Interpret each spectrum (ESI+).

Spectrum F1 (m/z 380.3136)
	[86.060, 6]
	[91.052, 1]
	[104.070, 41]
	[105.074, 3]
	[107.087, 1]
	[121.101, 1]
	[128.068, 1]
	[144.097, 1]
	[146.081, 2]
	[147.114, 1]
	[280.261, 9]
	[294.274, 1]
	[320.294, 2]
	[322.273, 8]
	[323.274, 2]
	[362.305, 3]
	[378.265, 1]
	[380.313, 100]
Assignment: Composition C23H42NO3+; not identified further. Confidence 0.99. Retention time: 375 s.

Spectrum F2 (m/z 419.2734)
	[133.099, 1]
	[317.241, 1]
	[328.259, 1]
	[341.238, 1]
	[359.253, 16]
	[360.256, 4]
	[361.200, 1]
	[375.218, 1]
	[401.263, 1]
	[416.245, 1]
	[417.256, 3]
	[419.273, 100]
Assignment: C23H40NaO5+; most likely C23H40O5 as [M+Na]+. No structure assigned. Confidence 0.94. Retention time: 427 s.
Ranked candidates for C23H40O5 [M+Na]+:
  CCCCCC=CCC=CCCCCCCCC(=O)C(O)C(O)COC(C)=O: 4%
  COC(=O)CC(C)CCC1C(C)(O)CC(OC(C)=O)C2C(C)(C)CCCC21C: 4%
  CC(=O)OC(CO)C(O)(CO)C1CC2C(C)(CCC3C(C)(C)CCCC32C)C1 (in silico): 4%
  other: 88%

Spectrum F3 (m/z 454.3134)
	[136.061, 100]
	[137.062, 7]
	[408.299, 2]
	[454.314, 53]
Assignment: No confident match or formula. Retention time: 406 s.

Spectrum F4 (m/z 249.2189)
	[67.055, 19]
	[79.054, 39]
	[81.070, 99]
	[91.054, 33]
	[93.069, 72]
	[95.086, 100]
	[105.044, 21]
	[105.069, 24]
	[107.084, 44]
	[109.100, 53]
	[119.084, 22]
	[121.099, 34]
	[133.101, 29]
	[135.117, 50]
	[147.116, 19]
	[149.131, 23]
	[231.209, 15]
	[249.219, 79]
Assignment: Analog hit: FA 16:1 | [M+H-H2O]+ | delta +12.0000 | +C. Ion formula C17H29O+. The link is tentative. Retention time: 409 s.

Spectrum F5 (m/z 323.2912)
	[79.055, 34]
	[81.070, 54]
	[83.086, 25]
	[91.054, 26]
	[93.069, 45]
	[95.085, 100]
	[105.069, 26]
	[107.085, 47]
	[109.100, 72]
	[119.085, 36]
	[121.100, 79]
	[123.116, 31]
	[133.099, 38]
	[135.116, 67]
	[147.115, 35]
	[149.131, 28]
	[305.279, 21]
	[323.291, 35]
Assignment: Composition C21H39O2+; not identified further. Confidence 1.00. Retention time: 472 s.

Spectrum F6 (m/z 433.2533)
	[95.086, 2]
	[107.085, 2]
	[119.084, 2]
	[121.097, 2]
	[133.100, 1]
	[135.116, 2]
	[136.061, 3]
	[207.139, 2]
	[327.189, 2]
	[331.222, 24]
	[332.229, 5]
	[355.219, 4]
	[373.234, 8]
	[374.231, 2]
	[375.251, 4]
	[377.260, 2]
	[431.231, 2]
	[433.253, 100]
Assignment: C23H38NaO6+; most likely C23H38O6 as [M+Na]+. No structure assigned. Confidence 0.94. Retention time: 364 s.

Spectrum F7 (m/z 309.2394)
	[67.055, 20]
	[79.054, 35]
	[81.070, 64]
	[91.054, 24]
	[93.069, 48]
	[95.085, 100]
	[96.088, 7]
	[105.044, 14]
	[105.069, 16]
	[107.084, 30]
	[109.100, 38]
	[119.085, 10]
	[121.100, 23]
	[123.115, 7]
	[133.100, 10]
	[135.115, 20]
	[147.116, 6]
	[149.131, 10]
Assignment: Composition C19H33O3+; not identified further. Confidence 1.00. Retention time: 418 s.

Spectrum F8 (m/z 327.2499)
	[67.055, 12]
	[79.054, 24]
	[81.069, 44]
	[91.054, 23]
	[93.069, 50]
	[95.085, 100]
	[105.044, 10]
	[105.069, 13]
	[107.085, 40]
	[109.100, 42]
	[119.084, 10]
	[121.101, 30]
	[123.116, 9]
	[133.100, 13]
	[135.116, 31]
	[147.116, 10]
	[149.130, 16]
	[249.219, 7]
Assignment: Best ion formula, uncertain: C19H35O4+. This ion alone may not settle the call. Confidence 0.75. Retention time: 417 s.

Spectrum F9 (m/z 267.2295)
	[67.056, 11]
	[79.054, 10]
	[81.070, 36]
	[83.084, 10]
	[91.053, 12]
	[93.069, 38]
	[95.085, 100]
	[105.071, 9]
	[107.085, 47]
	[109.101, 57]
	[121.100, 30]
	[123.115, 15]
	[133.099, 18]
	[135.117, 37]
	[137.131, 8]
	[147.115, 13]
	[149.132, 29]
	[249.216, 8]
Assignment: Composition C17H31O2+; not identified further. Confidence 0.99. Retention time: 377 s.

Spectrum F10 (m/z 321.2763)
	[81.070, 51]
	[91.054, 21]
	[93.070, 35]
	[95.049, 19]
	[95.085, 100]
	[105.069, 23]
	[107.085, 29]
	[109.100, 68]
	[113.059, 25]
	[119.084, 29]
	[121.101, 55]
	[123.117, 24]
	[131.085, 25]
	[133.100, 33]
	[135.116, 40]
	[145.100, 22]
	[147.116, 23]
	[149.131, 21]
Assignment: Composition C21H37O2+; not identified further. Confidence 1.00. Retention time: 387 s.
Ranked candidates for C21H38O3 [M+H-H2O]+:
  1,2-dihydroxyhenicosa-12,15-dien-4-one, CCCCCC=CCC=CCCCCCCCC(=O)CC(O)CO: 10%
  other: 90%

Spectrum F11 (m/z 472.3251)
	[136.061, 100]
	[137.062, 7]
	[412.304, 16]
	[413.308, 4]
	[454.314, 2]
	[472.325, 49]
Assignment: No confident match or formula. Retention time: 382 s.

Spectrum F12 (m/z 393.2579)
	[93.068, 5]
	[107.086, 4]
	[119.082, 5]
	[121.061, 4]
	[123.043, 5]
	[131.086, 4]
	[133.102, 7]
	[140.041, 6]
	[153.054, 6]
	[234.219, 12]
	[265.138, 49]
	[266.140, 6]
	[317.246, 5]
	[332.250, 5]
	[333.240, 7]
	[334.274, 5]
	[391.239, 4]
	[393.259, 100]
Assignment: No confident match or formula. Retention time: 405 s.

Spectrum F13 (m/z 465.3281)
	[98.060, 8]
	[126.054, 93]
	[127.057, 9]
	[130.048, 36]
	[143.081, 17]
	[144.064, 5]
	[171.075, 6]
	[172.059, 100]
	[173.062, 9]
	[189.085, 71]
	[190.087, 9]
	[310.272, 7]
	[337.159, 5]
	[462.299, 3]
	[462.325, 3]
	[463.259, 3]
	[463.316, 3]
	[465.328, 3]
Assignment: Unassigned. Retention time: 400 s.

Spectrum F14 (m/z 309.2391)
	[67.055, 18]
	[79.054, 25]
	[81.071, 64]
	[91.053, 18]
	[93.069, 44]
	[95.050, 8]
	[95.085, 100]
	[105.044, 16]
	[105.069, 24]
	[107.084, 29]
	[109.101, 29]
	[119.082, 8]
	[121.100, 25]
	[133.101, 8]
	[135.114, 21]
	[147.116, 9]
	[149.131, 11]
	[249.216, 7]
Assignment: Composition C19H33O3+; not identified further. Confidence 1.00. Retention time: 455 s.

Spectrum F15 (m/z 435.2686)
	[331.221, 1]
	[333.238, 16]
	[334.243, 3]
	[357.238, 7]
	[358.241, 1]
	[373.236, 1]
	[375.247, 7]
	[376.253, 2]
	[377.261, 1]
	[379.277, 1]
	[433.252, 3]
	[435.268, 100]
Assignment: C23H40NaO6+; most likely C23H40O6 as [M+Na]+. No structure assigned. Confidence 0.97. Retention time: 375 s.

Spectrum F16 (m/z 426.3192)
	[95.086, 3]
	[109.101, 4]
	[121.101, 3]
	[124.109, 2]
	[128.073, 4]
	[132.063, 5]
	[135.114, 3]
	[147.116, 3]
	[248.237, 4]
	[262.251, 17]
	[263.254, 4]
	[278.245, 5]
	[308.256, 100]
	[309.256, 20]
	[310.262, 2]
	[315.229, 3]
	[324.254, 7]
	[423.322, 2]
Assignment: Composition C24H44NO5+; not identified further. Confidence 0.96. Retention time: 362 s.

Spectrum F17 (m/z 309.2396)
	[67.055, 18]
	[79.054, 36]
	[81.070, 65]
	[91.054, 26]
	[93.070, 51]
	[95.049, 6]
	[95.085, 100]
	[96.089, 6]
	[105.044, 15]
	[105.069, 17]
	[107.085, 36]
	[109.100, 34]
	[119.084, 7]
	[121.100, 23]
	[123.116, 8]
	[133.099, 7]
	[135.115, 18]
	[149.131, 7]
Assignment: Composition C19H33O3+; not identified further. Confidence 1.00. Retention time: 408 s.

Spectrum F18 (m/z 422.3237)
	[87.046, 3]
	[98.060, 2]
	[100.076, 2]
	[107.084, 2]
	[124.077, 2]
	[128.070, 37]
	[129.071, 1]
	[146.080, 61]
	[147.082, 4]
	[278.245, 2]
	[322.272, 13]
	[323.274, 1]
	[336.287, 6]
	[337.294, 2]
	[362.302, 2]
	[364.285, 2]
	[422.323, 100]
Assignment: Best ion formula, uncertain: C25H44NO4+. Confidence 0.72. Retention time: 377 s.

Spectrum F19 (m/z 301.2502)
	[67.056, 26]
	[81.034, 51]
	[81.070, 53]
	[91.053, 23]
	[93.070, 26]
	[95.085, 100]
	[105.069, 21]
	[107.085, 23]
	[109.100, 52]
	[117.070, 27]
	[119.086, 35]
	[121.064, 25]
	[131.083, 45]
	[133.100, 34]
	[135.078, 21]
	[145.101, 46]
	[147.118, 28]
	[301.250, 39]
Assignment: Composition C21H33O+; not identified further. Confidence 0.99. Retention time: 395 s.

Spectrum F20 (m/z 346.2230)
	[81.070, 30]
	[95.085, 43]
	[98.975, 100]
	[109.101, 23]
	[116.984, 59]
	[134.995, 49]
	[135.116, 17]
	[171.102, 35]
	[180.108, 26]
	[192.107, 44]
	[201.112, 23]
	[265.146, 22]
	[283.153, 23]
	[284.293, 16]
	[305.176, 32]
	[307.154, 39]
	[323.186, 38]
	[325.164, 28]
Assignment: Unassigned. Retention time: 417 s.

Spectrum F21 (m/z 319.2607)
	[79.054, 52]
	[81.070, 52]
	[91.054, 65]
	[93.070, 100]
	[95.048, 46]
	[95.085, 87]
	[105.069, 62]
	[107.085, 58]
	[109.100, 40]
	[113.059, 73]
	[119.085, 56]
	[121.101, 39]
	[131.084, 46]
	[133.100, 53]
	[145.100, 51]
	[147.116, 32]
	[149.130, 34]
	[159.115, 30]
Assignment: Composition C21H35O2+; not identified further. Confidence 1.00. Retention time: 395 s.

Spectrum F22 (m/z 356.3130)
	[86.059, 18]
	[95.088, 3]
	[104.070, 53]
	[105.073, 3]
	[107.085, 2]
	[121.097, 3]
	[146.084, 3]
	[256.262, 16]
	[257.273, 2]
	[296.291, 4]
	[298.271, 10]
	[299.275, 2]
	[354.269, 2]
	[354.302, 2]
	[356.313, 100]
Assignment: Composition C21H42NO3+; not identified further. Confidence 1.00. Retention time: 384 s.

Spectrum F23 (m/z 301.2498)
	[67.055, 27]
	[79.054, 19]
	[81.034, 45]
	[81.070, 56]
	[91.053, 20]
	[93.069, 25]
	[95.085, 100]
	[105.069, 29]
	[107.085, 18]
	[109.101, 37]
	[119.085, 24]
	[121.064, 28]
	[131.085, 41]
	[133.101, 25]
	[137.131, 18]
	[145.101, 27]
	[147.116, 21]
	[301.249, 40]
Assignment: Composition C21H33O+; not identified further. Confidence 0.99. Retention time: 427 s.

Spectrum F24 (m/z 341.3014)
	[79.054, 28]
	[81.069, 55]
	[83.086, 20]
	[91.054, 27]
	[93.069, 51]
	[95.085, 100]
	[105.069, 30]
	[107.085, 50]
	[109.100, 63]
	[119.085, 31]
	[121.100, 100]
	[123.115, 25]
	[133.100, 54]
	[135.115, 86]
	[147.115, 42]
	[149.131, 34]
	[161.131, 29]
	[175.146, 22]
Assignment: Composition C21H41O3+; not identified further. This ion alone may not settle the call. Confidence 0.95. Retention time: 473 s.

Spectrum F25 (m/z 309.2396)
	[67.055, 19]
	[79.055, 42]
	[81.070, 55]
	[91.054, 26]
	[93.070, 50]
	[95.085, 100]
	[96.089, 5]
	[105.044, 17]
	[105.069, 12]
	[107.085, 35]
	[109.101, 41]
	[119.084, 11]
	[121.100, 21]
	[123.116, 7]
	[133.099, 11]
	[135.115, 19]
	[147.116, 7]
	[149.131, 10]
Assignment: Composition C19H33O3+; not identified further. Confidence 1.00. Retention time: 407 s.

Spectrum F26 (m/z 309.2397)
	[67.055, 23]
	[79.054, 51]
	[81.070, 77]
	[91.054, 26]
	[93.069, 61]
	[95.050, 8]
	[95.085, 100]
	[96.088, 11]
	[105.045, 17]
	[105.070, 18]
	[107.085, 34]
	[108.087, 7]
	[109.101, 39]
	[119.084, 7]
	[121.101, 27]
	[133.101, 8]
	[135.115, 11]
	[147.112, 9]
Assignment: Composition C19H33O3+; not identified further. Confidence 1.00. Retention time: 410 s.

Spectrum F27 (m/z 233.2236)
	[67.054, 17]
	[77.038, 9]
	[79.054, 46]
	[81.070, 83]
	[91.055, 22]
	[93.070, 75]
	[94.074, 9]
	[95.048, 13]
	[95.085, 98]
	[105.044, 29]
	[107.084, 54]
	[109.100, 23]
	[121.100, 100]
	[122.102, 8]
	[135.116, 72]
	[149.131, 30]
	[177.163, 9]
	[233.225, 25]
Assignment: Composition C17H29+; not identified further. Confidence 1.00. Retention time: 463 s.
Ranked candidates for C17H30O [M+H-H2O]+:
  heptadeca-7,9,12-trien-6-ol, CCCCC=CCC=CC=CC(O)CCCCC: 11%
  C=CCCCCCC(O)C=CC=CCCCCC (in silico): 4%
  other: 85%

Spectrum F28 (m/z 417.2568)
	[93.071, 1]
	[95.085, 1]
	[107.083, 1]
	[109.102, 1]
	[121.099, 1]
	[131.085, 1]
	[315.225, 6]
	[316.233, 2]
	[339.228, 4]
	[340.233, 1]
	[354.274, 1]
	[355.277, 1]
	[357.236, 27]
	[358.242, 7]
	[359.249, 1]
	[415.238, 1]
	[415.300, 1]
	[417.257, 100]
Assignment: C23H38NaO5+; most likely C23H38O5 as [M+Na]+. No structure assigned. Confidence 0.92. Retention time: 443 s.

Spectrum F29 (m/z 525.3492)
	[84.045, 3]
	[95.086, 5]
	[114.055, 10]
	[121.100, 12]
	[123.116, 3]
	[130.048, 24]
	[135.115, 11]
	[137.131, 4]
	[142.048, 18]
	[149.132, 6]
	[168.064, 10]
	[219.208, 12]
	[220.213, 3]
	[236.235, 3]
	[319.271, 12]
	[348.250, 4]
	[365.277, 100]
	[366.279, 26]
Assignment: Unassigned. Retention time: 371 s.

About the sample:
Source given for the study: food metagenome
MS platform: maXis
Study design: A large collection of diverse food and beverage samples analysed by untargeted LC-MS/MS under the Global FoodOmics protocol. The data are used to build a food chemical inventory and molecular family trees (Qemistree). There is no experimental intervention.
Material: avocado
Method: dilution 1x
Study: GFOP - subsets - Qemistree
